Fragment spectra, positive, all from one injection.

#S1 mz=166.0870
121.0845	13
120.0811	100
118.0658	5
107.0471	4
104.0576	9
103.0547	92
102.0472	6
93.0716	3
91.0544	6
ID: C9H11NO2, seen as [M+H]+. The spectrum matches Phenylalanine, NC(Cc1ccccc1)C(=O)O (MSI level 2). tR 32 s.
Assigned peaks: 91.0544 C7H7+ benzyl/tropylium; 93.0716 C7H9+ (loss of C2H3NO2); 103.0547 C8H7+ (loss of CH5NO2); 118.0658 C8H8N+ (loss of CH4O2); 120.0811 C8H10N+ phenylalanine immonium

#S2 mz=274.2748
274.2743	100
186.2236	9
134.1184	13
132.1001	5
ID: C16H36NO2+; most likely C16H36NO2 as [M]+. No structure assigned. Estimated probability 0.97. tR 317 s.
Assigned peaks: 132.1001 C6H14NO2+; 134.1184 C6H16NO2+; 186.2236 C12H28N+ (loss of C4H8O2); 274.2743 precursor
Chance of each structure for C16H36NO2 [M]+: decyl-[2-(2-hydroxyethoxy)ethyl]-dimethylazanium, CCCCCCCCCC[N+](C)(C)CCOCCO: 19%; decyl-(2-hydroxy-3-methoxypropyl)-dimethylazanium, CCCCCCCCCC[N+](C)(C)CC(O)COC: 14%; CCCCCCCCCC[N+](C)(C)CCC(O)CO (in silico): 4%; something else: 63%

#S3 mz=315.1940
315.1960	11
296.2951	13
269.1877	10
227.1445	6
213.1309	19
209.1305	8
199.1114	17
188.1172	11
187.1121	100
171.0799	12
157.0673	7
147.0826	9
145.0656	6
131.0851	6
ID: 1,4a-dimethyl-9-oxo-7-propan-2-yl-3,4,10,10a-tetrahydro-2H-phenanthrene-1-carboxylic acid, C20H26O3, [M+H]+, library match (level 2). SMILES CC(C)c1ccc2c(c1)C(=O)CC1C(C)(C(=O)O)CCCC21C. tR 437 s.
Assigned peaks: 131.0851 C10H11+; 145.0656 C10H9O+; 171.0799 C12H11O+; 187.1121 C13H15O+; 199.1114 C14H15O+; 209.1305 C16H17+; 227.1445 C16H19O+ (loss of C4H8O2); 269.1877 C19H25O+ (loss of CH2O2); 315.1960 precursor

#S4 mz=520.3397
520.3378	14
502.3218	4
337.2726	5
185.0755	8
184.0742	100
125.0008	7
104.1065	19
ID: [M+H]+ of LPC 18:2, C26H50NO7P (rule-based lipid annotation). The chain is known only by its carbons and double bonds. tR 440 s.
Assigned peaks: 104.1065 C5H14NO+; 125.0008 C2H6O4P+; 337.2726 C21H37O3+; 520.3378 precursor

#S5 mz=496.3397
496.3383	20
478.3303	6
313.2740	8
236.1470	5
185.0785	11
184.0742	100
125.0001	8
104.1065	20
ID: Fragments are those of a lysophosphatidylcholine. Mass fits LPC 16:0, C24H50NO7P, as [M+H]+. tR 456 s.
Assigned peaks: 104.1065 C5H14NO+; 125.0001 C2H6O4P+; 313.2740 C19H37O3+; 478.3303 C24H49NO6P+ (loss of H2O); 496.3383 precursor

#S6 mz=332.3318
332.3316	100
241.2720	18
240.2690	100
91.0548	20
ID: [M]+ of C23H42N: Benzyl-dimethyl-tetradecylammonium, CCCCCCCCCCCCCC[N+](C)(C)Cc1ccccc1, or an isomer much like it. Estimated probability 0.97. tR 472 s.
Assigned peaks: 91.0548 C7H7+; 240.2690 C16H34N+ (loss of C7H8); 332.3316 precursor
Chance of each structure for C23H42N [M]+: Benzyl-dimethyl-tetradecylammonium, CCCCCCCCCCCCCC[N+](C)(C)Cc1ccccc1: 97%; something else: 3%

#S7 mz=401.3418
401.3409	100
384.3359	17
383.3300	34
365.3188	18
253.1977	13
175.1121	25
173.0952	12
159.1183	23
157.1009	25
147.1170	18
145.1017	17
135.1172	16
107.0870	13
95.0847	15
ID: Tentative: 7-Oxocholesterol (C27H44O2, [M+H]+), CC(C)CCCC(C)C1CCC2C3C(=O)C=C4CC(O)CCC4(C)C3CCC12C, or a close isomer. tR 641 s.
Assigned peaks: 95.0847 C7H11+; 107.0870 C8H11+; 135.1172 C10H15+; 145.1017 C11H13+; 147.1170 C11H15+; 157.1009 C12H13+; 159.1183 C12H15+; 173.0952 C12H13O+; 175.1121 C12H15O+; 365.3188 C27H41+ (loss of 2 H2O); 383.3300 C27H43O+ (loss of H2O); 401.3409 precursor

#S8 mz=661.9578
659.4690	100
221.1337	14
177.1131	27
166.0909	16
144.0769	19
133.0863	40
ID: Unknown. tR 642 s.

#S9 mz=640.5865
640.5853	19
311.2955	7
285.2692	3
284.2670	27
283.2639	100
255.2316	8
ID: Best ion formula, uncertain: C39H78NO5+. tR 698 s.
Assigned peaks: 255.2316 C16H31O2+; 283.2639 C18H35O2+; 311.2955 C20H39O2+; 640.5853 precursor

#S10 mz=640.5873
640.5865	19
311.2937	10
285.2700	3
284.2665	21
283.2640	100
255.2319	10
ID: Best ion formula, uncertain: C39H78NO5+. tR 700 s.
Assigned peaks: 255.2319 C16H31O2+; 283.2640 C18H35O2+; 311.2937 C20H39O2+; 640.5865 precursor

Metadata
Study organism: Homo sapiens
Acquired on: maXis
Health: no asthma
Material: child mattress dust
Dataset: Mattress Dust
Tags: asthma
MassIVE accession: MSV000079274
